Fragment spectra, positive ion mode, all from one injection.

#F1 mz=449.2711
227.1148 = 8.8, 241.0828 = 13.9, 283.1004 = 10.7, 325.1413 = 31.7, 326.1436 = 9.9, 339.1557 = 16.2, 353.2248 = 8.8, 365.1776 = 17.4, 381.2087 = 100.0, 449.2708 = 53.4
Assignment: No annotation. Retention 11.4 min.

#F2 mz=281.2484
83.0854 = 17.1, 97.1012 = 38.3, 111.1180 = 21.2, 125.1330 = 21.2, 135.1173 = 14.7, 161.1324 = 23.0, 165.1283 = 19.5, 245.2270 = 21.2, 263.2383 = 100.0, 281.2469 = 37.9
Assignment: The ion is C18H33O2+. Retention 9.6 min.
Peak assignments: 83.0854 C6H11+ | 97.1012 C7H13+ | 111.1180 C8H15+ | 125.1330 C9H17+ | 135.1173 C10H15+ | 165.1283 C11H17O+ | 245.2270 C18H29+ loss of 2 H2O | 263.2383 C18H31O+ loss of H2O | 281.2469 C18H33O2+ precursor

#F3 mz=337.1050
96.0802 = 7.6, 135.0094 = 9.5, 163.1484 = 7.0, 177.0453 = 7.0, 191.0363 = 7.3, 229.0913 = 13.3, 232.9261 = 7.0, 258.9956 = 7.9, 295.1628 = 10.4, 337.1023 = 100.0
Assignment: Not annotated. Retention 9.2 min.

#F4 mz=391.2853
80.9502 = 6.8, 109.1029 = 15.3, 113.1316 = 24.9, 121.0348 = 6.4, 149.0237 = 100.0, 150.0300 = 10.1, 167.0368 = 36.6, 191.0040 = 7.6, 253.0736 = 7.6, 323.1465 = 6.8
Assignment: Ion C24H39O4+, likely [M+H]+ of C24H38O4; structure open. Retention 11.4 min.
Peak assignments: 109.1029 C8H13+ | 113.1316 C8H17+ | 149.0237 C8H5O3+

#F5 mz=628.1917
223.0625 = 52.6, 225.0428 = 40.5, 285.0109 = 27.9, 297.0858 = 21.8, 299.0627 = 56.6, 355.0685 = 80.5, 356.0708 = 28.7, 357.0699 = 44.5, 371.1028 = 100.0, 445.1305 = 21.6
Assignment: Best ion formula, uncertain: C27H34NO16+. Retention 11.2 min.
Peak assignments: 223.0625 C11H11O5+ | 285.0109 C7H9O12+ | 299.0627 C9H15O11+ | 355.0685 C15H15O10+ | 445.1305 C26H21O7+

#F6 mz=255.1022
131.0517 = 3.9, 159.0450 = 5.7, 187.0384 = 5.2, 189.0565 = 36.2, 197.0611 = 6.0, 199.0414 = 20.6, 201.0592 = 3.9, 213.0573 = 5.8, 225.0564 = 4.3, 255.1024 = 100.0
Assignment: The ion is C16H15O3+. Retention 10.0 min.
Peak assignments: 159.0450 C10H7O2+ loss of C6H8O | 187.0384 C11H7O3+ loss of C5H8 | 189.0565 C11H9O3+ loss of C5H6 | 197.0611 C13H9O2+ loss of C3H6O | 199.0414 C12H7O3+ loss of C4H8 | 225.0564 C14H9O3+ loss of C2H6 | 255.1024 C16H15O3+ precursor

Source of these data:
Sample origin: Citrus sinensis
MS platform: maXis 4G
Preparation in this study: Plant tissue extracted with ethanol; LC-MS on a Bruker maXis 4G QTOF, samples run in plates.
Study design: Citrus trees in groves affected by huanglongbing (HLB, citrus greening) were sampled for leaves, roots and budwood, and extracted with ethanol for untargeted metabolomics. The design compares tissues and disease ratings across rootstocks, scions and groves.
Run details: material: Roots; health: Sick; strain: Parson Brown; genotype: rootstock: Sour Orange; hlb disease rating: 4.5
Title: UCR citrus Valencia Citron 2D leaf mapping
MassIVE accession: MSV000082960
